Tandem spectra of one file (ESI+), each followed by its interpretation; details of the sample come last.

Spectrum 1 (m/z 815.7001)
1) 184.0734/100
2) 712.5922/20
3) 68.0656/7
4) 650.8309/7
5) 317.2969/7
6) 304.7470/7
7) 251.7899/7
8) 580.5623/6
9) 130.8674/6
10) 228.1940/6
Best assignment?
SM 42:1;O2, C47H95N2O6P, [M+H]+; sphingomyelin by its class-specific fragments. RT 22.6 min.
Fragment ions: 184.0734 C5H15NO4P+

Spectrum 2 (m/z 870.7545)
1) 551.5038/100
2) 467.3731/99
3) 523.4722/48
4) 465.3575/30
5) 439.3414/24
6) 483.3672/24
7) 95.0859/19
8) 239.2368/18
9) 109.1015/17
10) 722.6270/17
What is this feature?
Tentative composition C55H100NO6+. RT 22.4 min.
Fragment ions: 95.0859 C7H11+; 109.1015 C8H13+; 239.2368 C16H31O+; 439.3414 C26H47O5+; 465.3575 C28H49O5+; 467.3731 C28H51O5+; 483.3672 C28H51O6+; 523.4722 C33H63O4+; 551.5038 C35H67O4+

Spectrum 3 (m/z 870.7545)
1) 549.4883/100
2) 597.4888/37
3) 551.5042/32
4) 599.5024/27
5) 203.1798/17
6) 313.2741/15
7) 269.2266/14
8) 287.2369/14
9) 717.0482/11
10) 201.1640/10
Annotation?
[M+NH4]+ of TG 52:5, C55H96O6 (rule-based lipid annotation). RT 22.9 min.
Fragment ions: 201.1640 C15H21+; 203.1798 C15H23+; 269.2266 C20H29+; 287.2369 C20H31O+; 313.2741 C19H37O3+; 549.4883 C35H65O4+; 551.5042 C35H67O4+; 597.4888 C39H65O4+; 599.5024 C39H67O4+

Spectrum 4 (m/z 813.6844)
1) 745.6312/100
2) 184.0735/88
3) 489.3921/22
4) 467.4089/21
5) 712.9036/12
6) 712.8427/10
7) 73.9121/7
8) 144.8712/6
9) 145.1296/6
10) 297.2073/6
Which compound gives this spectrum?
sphingomyelin; SM 42:2;O2; C47H93N2O6P; [M+H]+. RT 22.5 min.
Fragment ions: 184.0735 C5H15NO4P+

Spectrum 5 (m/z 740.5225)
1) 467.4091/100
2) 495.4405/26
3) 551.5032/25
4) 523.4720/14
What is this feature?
Best formula C41H74NO8P as [M+H]+; not identified further. RT 22.5 min.
Fragment ions: 467.4091 C29H55O4+; 495.4405 C31H59O4+; 523.4720 C33H63O4+; 551.5032 C35H67O4+

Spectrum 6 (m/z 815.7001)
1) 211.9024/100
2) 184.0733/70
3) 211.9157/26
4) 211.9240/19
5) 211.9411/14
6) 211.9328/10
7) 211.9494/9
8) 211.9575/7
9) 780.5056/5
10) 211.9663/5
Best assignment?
SM 42:1;O2, C47H95N2O6P, [M+H]+; sphingomyelin by its class-specific fragments. RT 22.5 min.
Fragment ions: 184.0733 C5H15NO4P+

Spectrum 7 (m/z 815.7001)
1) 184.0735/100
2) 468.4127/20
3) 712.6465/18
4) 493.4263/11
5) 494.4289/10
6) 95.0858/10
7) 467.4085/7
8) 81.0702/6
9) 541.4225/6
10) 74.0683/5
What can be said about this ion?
Lipid: SM 42:1;O2 (C47H95N2O6P, [M+H]+). RT 22.0 min.
Fragment ions: 81.0702 C6H9+; 95.0858 C7H11+; 184.0735 C5H15NO4P+

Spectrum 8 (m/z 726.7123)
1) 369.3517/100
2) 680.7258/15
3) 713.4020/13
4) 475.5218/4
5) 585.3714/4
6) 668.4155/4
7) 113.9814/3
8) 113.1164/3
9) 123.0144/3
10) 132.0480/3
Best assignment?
Lipid: CE 22:0 (C49H88O2, [M+NH4]+). RT 25.4 min.
Fragment ions: 369.3517 C27H45+

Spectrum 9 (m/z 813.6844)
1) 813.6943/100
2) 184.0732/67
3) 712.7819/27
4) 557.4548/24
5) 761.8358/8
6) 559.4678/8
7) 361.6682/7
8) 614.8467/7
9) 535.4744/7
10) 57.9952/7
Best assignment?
Fragments are those of a sphingomyelin. Mass fits SM 42:2;O2, C47H93N2O6P, as [M+H]+. Sum composition; the individual chains are not resolved. RT 23.1 min.
Fragment ions: 184.0732 C5H15NO4P+; 813.6943 C47H94N2O6P+ precursor

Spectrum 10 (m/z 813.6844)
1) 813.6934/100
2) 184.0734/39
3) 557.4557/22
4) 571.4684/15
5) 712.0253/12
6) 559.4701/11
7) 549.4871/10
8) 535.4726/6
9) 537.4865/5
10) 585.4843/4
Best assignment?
SM 42:2;O2, C47H93N2O6P, [M+H]+; sphingomyelin by its class-specific fragments. RT 23.0 min.
Fragment ions: 184.0734 C5H15NO4P+; 813.6934 C47H94N2O6P+ precursor

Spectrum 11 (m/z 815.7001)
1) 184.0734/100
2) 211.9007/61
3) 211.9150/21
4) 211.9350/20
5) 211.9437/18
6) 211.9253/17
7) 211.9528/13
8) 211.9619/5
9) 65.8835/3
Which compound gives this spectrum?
Lipid: SM 42:1;O2 (C47H95N2O6P, [M+H]+). RT 22.3 min.
Fragment ions: 184.0734 C5H15NO4P+

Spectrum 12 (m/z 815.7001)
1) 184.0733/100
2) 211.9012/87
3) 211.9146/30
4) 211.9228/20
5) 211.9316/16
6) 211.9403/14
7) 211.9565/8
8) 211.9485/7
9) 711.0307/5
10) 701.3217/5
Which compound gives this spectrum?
sphingomyelin; SM 42:1;O2; C47H95N2O6P; [M+H]+. RT 22.1 min.
Fragment ions: 184.0733 C5H15NO4P+

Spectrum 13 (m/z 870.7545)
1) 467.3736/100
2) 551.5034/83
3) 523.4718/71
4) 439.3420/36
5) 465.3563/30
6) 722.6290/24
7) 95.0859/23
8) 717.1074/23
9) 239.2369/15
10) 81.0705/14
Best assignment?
Composition C55H100NO6+; not identified further. Class: Glycerolipids. (p = 0.97). RT 22.3 min.
Fragment ions: 81.0705 C6H9+; 95.0859 C7H11+; 239.2369 C16H31O+; 439.3420 C26H47O5+; 467.3736 C28H51O5+; 523.4718 C33H63O4+; 551.5034 C35H67O4+; 722.6290 C44H84NO6+

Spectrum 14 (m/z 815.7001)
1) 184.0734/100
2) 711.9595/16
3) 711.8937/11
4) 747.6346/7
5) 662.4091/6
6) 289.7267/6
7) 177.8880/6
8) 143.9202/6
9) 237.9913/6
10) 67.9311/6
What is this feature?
sphingomyelin; SM 42:1;O2; C47H95N2O6P; [M+H]+. RT 22.6 min.
Fragment ions: 184.0734 C5H15NO4P+

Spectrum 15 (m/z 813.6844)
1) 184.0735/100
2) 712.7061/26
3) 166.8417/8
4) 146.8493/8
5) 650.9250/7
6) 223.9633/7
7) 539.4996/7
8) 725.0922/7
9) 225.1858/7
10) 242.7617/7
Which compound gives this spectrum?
[M+H]+ of SM 42:2;O2, C47H93N2O6P (rule-based lipid annotation). RT 22.8 min.
Fragment ions: 184.0735 C5H15NO4P+; 225.1858 C14H25O2+

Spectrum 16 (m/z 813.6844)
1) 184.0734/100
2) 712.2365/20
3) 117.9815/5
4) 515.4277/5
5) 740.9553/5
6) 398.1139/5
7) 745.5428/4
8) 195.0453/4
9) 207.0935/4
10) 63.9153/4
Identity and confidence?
SM 42:2;O2, C47H93N2O6P, [M+H]+; sphingomyelin by its class-specific fragments. RT 22.4 min.
Fragment ions: 184.0734 C5H15NO4P+

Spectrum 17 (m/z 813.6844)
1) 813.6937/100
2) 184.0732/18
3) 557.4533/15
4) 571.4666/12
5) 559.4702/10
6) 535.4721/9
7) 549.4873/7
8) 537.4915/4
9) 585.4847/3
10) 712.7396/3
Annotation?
Lipid: SM 42:2;O2 (C47H93N2O6P, [M+H]+). RT 23.0 min.
Fragment ions: 184.0732 C5H15NO4P+; 813.6937 C47H94N2O6P+ precursor

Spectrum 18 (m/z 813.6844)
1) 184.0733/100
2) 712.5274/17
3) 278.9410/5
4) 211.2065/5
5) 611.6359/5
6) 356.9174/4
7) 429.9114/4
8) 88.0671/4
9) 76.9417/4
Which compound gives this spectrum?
Level 3: SM 42:2;O2 | C47H93N2O6P | [M+H]+. RT 22.4 min.
Fragment ions: 184.0733 C5H15NO4P+; 211.2065 C14H27O+

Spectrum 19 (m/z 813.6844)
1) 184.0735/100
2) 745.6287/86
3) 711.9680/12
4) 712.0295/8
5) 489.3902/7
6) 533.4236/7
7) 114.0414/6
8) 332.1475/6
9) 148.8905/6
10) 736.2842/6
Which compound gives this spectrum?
[M+H]+ of SM 42:2;O2, C47H93N2O6P (rule-based lipid annotation). RT 22.6 min.
Fragment ions: 184.0735 C5H15NO4P+

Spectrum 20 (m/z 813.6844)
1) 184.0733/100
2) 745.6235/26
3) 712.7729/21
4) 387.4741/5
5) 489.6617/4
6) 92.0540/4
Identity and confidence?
Level 3: SM 42:2;O2 | C47H93N2O6P | [M+H]+. RT 22.1 min.
Fragment ions: 184.0733 C5H15NO4P+; 745.6235 C42H86N2O6P+ loss of C5H8

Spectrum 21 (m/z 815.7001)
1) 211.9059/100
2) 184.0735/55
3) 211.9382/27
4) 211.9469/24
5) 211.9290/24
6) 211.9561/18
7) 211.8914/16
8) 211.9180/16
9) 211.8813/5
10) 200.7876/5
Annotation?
Fragments are those of a sphingomyelin. Mass fits SM 42:1;O2, C47H95N2O6P, as [M+H]+. Sum composition; the individual chains are not resolved. RT 22.7 min.
Fragment ions: 184.0735 C5H15NO4P+

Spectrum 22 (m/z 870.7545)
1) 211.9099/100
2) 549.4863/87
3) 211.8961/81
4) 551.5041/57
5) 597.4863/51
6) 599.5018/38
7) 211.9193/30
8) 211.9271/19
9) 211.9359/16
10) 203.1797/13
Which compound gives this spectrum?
triacylglycerol; TG 52:5; C55H96O6; [M+NH4]+. RT 22.9 min.
Fragment ions: 203.1797 C15H23+; 551.5041 C35H67O4+

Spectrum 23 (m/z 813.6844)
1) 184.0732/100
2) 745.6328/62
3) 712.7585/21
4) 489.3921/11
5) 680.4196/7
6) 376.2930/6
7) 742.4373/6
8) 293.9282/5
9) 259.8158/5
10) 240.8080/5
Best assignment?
Fragments are those of a sphingomyelin. Mass fits SM 42:2;O2, C47H93N2O6P, as [M+H]+. RT 22.5 min.
Fragment ions: 184.0732 C5H15NO4P+

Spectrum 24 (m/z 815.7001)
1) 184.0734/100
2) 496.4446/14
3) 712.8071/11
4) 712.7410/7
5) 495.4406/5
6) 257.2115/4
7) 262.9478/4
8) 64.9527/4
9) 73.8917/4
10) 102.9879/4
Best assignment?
Fragments are those of a sphingomyelin. Mass fits SM 42:1;O2, C47H95N2O6P, as [M+H]+. Sum composition; the individual chains are not resolved. RT 22.1 min.
Fragment ions: 184.0734 C5H15NO4P+; 257.2115 C15H29O3+

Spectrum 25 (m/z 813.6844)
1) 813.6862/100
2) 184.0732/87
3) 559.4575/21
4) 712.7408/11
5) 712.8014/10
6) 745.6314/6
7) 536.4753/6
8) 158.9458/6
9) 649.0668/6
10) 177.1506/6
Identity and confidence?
Fragments are those of a sphingomyelin. Mass fits SM 42:2;O2, C47H93N2O6P, as [M+H]+. RT 22.7 min.
Fragment ions: 184.0732 C5H15NO4P+; 813.6862 C47H94N2O6P+ precursor

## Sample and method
Organism: Saccharomyces cerevisiae
Acquired on: Q Exactive
Study design: Targeted lipidomics validation of LipidCreator transition lists in a yeast lipid matrix. Target lipids were spiked into Saccharomyces cerevisiae extract alongside decoy lipids to assess true and false identifications. No experimental group comparison is designed.
Material: yeast lipid extract spiked with target lipid standards
Method: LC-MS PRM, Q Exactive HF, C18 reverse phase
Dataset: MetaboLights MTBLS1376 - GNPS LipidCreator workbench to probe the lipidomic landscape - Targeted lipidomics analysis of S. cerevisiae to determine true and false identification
Tags: GNPS Metabolomics MetaboLights
